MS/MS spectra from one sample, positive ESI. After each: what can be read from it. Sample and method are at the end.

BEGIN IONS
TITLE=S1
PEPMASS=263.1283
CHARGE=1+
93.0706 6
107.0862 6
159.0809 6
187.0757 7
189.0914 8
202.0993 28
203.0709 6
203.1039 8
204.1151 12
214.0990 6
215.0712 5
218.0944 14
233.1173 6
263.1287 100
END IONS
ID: The ion is C15H19O4+. RT 847 s.
Peaks: m/z 263.1287 C15H19O4+ (precursor); m/z 218.0944 C13H14O3+•; m/z 215.0712 C13H11O3+ loss of C2H8O; m/z 214.0990 C14H14O2+•; m/z 204.1151 C13H16O2+•; m/z 203.0709 C12H11O3+ loss of C3H8O; m/z 202.0993 C13H14O2+•; m/z 189.0914 C12H13O2+ loss of C3H6O2; m/z 187.0757 C12H11O2+ loss of C3H8O2; m/z 159.0809 C11H11O+; m/z 107.0862 C8H11+; m/z 93.0706 C7H9+

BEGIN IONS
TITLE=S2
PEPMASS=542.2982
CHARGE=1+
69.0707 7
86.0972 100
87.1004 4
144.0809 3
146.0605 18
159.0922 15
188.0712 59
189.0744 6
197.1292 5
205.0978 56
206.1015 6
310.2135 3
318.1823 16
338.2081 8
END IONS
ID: Likely formula C28H39N5O6 ([M+H]+, ion C28H40N5O6+). Likely class: Polypeptides. RT 848 s.
Peaks: m/z 318.1823 C17H24N3O3+; m/z 205.0978 C11H13N2O2+; m/z 197.1292 C10H17N2O2+; m/z 188.0712 C11H10NO2+; m/z 159.0922 C10H11N2+; m/z 146.0605 C9H8NO+; m/z 86.0972 C5H12N+; m/z 69.0707 C5H9+

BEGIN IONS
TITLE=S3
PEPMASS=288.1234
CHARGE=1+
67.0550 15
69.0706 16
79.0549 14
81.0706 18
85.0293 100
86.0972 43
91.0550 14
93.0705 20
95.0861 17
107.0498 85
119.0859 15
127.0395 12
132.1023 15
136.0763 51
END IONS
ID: The ion is C16H18NO4+. RT 844 s.
Peaks: m/z 136.0763 C8H10NO+; m/z 127.0395 C6H7O3+; m/z 119.0859 C9H11+; m/z 107.0498 C7H7O+; m/z 95.0861 C7H11+; m/z 93.0705 C7H9+; m/z 91.0550 C7H7+; m/z 86.0972 C5H12N+; m/z 85.0293 C4H5O2+; m/z 81.0706 C6H9+; m/z 79.0549 C6H7+; m/z 69.0706 C5H9+; m/z 67.0550 C5H7+

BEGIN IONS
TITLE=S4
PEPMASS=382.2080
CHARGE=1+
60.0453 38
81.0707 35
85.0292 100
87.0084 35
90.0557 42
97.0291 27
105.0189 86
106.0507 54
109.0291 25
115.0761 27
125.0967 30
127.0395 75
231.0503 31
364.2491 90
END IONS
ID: The ion is C16H32NO9+. RT 847 s.
Peaks: m/z 127.0395 C6H7O3+; m/z 125.0967 C8H13O+; m/z 115.0761 C6H11O2+; m/z 109.0291 C6H5O2+; m/z 105.0189 C3H5O4+; m/z 97.0291 C5H5O2+; m/z 87.0084 C3H3O3+; m/z 85.0292 C4H5O2+; m/z 81.0707 C6H9+

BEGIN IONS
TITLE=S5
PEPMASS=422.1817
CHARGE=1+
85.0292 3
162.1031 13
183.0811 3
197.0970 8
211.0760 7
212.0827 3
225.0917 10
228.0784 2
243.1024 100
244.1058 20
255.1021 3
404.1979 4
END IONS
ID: Likely formula C21H24O8 ([M+NH4]+, ion C21H28NO8+). RT 850 s.
Peaks: m/z 243.1024 C15H15O3+; m/z 225.0917 C15H13O2+; m/z 211.0760 C14H11O2+; m/z 197.0970 C14H13O+

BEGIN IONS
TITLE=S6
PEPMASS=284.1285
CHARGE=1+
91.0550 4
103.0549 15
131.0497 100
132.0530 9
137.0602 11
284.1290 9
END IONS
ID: The ion is C17H18NO3+. RT 849 s.
Peaks: m/z 284.1290 C17H18NO3+ (precursor); m/z 137.0602 C8H9O2+; m/z 131.0497 C9H7O+; m/z 103.0549 C8H7+

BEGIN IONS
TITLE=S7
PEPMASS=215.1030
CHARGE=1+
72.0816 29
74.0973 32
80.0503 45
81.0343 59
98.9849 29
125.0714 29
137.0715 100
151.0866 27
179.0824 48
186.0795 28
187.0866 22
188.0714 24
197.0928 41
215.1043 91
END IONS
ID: Likely formula C9H14N2O4 ([M+H]+, ion C9H15N2O4+). RT 845 s.
Chance of each structure for C9H14N2O4 [M+H]+: 1-(5-methylpyrazin-2-yl)butane-1,2,3,4-tetrol, Cc1cnc(C(O)C(O)C(O)CO)cn1 (7%); 1-(6-methylpyrazin-2-yl)butane-1,2,3,4-tetrol, Cc1cncc(C(O)C(O)C(O)CO)n1 (7%); none of these (86%)
Peaks: m/z 215.1043 C9H15N2O4+ (precursor); m/z 197.0928 C9H13N2O3+ loss of H2O; m/z 179.0824 C9H11N2O2+ loss of 2 H2O; m/z 151.0866 C8H11N2O+ loss of CH2O2 + H2O; m/z 137.0715 C7H9N2O+ loss of C2H6O3; m/z 125.0714 C6H9N2O+ loss of C3H6O3; m/z 81.0343 C5H5O+; m/z 80.0503 C5H6N+; m/z 74.0973 C4H12N+; m/z 72.0816 C4H10N+

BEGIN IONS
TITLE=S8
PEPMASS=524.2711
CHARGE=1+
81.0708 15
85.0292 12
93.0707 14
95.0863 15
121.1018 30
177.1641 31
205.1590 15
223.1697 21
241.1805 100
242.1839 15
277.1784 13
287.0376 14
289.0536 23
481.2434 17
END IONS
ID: Likely formula C23H38O12 ([M+NH4]+, ion C23H42NO12+). RT 844 s.
Peaks: m/z 241.1805 C14H25O3+; m/z 223.1697 C14H23O2+; m/z 205.1590 C14H21O+; m/z 177.1641 C13H21+; m/z 121.1018 C9H13+; m/z 95.0863 C7H11+; m/z 93.0707 C7H9+; m/z 85.0292 C4H5O2+; m/z 81.0708 C6H9+

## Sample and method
Sample origin: Cyrtopodium glutiniferum
Instrument: Q Exactive Plus
Preparation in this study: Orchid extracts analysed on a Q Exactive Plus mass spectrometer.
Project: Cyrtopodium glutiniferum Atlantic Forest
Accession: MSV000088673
